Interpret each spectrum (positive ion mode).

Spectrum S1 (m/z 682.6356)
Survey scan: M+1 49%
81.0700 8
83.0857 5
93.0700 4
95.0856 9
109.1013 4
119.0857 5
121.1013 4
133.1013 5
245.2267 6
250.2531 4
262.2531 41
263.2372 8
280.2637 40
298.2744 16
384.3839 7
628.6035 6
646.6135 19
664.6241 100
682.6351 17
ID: Fragment formulas: 664.6241 C42H82NO4+, 262.2531 C18H32N+. Ion formula C42H84NO5+; adduct and structure open. Class: Sphingolipids. Estimated probability 1.00. RT 6.7 min. Collision energy 30.

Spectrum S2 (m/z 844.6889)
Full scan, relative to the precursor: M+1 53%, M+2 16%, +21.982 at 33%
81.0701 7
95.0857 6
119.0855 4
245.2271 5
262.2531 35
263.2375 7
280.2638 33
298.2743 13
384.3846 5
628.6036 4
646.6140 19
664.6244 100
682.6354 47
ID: Fragment formulas: 682.6354 C42H84NO5+, 664.6244 C42H82NO4+, 646.6140 C42H80NO3+, 298.2743 C18H36NO2+, 280.2638 C18H34NO+, 262.2531 C18H32N+. C48H94NO10+; most likely C48H93NO10 as [M+H]+. No structure assigned. Class: Sphingolipids. Estimated probability 0.97. RT 6.7 min. Collision energy 30.

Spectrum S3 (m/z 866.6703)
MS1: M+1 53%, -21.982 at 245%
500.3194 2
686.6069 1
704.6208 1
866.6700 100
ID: Fragments: 686.6069 C42H81NNaO4+, 500.3194 C24H47NNaO8+. C48H93NNaO10+; most likely C48H93NO10 as [M+Na]+. No structure assigned. Estimated probability 0.97. RT 6.8 min. Collision energy 30.

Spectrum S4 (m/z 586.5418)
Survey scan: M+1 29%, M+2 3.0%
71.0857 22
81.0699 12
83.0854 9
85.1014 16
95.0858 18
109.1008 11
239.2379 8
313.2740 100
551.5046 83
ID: Fragment formulas: 551.5046 C35H67O4+, 313.2740 C19H37O3+, 71.0857 C5H11+. Level 3: DG 16:0_16:0 | C35H68O5 | [M+NH4]+. RT 6.8 min. Collision energy 30.

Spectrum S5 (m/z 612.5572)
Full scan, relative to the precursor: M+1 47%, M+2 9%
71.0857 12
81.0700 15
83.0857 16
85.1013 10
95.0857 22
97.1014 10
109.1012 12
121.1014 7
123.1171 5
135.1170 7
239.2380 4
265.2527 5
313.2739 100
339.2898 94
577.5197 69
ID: Fragment formulas: 577.5197 C37H69O4+, 339.2898 C21H39O3+, 313.2739 C19H37O3+, 95.0857 C7H11+, 83.0857 C6H11+, 81.0700 C6H9+. diacylglycerol; DG 16:0_18:1; C37H70O5; [M+NH4]+. RT 6.8 min. Collision energy 30.

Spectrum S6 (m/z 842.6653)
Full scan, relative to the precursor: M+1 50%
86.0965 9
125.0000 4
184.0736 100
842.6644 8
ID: Fragments: 184.0736 C5H15NO4P+, 86.0965 C5H12N+. C48H93NO8P+; most likely C48H92NO8P as [M+H]+. No structure assigned. Class: Glycerophospholipids. Estimated probability 1.00. RT 6.9 min. Collision energy 30.

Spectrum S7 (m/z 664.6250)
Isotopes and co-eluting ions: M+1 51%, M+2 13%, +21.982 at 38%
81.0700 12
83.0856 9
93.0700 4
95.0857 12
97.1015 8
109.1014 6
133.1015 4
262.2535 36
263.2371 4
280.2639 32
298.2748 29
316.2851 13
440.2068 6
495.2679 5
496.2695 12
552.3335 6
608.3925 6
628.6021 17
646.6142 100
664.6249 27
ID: Main product ions: 646.6142 C42H80NO3+, 280.2639 C18H34NO+, 262.2535 C18H32N+. Ion formula C42H82NO4+; adduct and structure open. Estimated probability 1.00. RT 6.9 min. Collision energy 30.

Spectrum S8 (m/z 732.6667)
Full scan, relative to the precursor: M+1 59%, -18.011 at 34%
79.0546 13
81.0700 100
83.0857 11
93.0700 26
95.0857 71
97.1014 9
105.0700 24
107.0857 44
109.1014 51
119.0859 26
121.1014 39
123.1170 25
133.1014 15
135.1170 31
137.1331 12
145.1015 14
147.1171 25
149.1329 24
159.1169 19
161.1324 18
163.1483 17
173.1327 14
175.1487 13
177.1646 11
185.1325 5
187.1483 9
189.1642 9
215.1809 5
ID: Fragments: 109.1014 C8H13+, 95.0857 C7H11+, 81.0700 C6H9+. C50H86NO2+; most likely C50H82O2 as [M+NH4]+. No structure assigned. Class: Prenol lipids. Estimated probability 0.76. RT 6.9 min. Collision energy 30.

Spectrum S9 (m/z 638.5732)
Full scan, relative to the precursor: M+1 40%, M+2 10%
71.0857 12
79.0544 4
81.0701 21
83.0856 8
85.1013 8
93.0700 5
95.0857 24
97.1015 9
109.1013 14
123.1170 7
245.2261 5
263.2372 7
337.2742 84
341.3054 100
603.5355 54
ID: Main product ions: 341.3054 C21H41O3+, 337.2742 C21H37O3+. Lipid: DG 18:0_18:2 (C39H72O5, [M+NH4]+). Chain lengths come from the fragments; sn-positions and double-bond positions are open. RT 7.0 min. Collision energy 30.

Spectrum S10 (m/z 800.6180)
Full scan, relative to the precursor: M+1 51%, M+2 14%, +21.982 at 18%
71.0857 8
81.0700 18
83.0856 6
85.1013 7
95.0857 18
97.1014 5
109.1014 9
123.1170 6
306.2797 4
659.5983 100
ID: Main product ions: 659.5983 C43H79O4+, 81.0700 C6H9+. Level 3: PE 40:2 | C45H86NO8P | [M+H]+. RT 7.1 min. Collision energy 30.

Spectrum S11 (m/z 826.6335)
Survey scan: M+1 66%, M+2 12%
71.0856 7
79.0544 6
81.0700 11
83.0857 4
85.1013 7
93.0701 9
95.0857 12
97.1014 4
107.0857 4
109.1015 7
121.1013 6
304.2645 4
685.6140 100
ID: Peaks explained: 685.6140 C45H81O4+, 109.1015 C8H13+, 95.0857 C7H11+, 93.0701 C7H9+, 81.0700 C6H9+, 71.0856 C5H11+. Fragments are those of a phosphatidylethanolamine. Mass fits PE 42:3, C47H88NO8P, as [M+H]+. RT 7.3 min. Collision energy 30.

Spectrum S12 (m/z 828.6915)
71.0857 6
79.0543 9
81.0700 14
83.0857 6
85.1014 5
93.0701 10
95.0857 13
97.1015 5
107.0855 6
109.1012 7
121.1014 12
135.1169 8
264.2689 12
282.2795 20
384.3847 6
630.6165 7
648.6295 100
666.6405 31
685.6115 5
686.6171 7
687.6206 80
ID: Main product ions: 666.6405 C42H84NO4+, 648.6295 C42H82NO3+. [M+H]+ of HexCer 42:1;O3, C48H93NO9. Estimated probability 0.94. RT 7.3 min. Collision energy 30.

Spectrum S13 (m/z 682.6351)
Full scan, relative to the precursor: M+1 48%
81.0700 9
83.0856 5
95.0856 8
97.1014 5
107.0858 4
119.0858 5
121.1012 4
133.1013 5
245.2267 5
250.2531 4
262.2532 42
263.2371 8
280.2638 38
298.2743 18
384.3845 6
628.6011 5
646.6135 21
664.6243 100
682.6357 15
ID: Assigned ions: 664.6243 C42H82NO4+, 280.2638 C18H34NO+, 262.2532 C18H32N+. C42H84NO5+; most likely C42H83NO5 as [M+H]+. No structure assigned. Class: Sphingolipids. Estimated probability 0.99. RT 7.3 min. Collision energy 30.

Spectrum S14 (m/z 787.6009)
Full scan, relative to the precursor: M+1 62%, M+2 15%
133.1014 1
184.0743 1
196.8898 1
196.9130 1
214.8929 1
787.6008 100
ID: Unknown. RT 7.4 min. Collision energy 30.

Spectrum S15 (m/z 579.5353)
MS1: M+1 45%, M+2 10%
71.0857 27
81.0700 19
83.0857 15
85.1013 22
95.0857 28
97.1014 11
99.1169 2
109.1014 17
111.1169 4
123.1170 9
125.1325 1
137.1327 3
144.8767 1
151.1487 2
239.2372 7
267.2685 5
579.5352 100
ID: Fragments: 109.1014 C8H13+, 95.0857 C7H11+, 85.1013 C6H13+, 83.0857 C6H11+, 81.0700 C6H9+, 71.0857 C5H11+. Ion formula C37H71O4+; adduct and structure open. Class: Glycerolipids. Estimated probability 1.00. RT 7.4 min. Collision energy 30.

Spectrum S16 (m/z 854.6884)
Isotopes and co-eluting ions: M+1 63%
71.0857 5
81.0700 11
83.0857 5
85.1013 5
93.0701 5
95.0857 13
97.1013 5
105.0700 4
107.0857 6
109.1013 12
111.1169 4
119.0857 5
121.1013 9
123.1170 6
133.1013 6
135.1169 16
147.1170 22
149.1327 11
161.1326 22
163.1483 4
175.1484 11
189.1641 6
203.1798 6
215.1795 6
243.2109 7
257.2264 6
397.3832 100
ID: Fragments: 397.3832 C29H49+, 147.1170 C11H15+. [M+NH4]+ of C53H88O7. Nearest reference: *OCC1OC(OC2CCC3(C)C(=CCC4C3CCC3(C)C(C(C)CCC(CC)C(C)C)CCC43)C2)C(O)C(O)C1O with * = one 18:3 acyl chain; the fit is partial. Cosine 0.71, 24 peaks. RT 7.4 min. Collision energy 30.

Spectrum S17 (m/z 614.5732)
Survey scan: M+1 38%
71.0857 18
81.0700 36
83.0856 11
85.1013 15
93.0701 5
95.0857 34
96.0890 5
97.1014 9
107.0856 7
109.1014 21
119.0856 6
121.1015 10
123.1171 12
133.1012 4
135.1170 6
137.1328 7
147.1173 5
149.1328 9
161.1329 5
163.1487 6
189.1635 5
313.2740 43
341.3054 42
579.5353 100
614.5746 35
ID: Main product ions: 579.5353 C37H71O4+, 313.2740 C19H37O3+. [M+NH4]+ of DG 16:0_18:0, C37H72O5 (rule-based lipid annotation). RT 7.5 min. Collision energy 30.

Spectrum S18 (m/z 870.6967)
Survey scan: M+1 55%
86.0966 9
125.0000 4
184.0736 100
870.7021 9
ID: Fragments: 184.0736 C5H15NO4P+, 86.0966 C5H12N+. C50H97NO8P+; most likely C50H96NO8P as [M+H]+. No structure assigned. Class: Glycerophospholipids. Estimated probability 0.99. RT 7.5 min. Collision energy 30.

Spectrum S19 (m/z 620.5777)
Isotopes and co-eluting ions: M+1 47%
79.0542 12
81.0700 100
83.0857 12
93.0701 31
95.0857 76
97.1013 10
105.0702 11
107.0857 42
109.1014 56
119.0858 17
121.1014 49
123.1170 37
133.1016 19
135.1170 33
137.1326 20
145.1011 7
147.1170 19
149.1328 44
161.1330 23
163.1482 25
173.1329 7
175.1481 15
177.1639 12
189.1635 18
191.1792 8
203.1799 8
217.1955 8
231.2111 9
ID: Ion formula probably C43H74NO+. Estimated probability 0.76. RT 7.5 min. Collision energy 30.

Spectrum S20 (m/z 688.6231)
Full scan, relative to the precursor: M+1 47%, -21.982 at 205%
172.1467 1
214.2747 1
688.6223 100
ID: [M+Na]+ of Cer 42:1;O3, C42H83NO4. This ion alone may not settle the call. Estimated probability 0.90. RT 7.5 min. Collision energy 30.

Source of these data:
Organism or sample type: Arabidopsis thaliana
Mass spectrometer: Thermo Q Exactive HF hybrid Orbitrap
This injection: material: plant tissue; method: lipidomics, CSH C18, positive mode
Project: Arabidopsis Nit1 knockout metabolomics
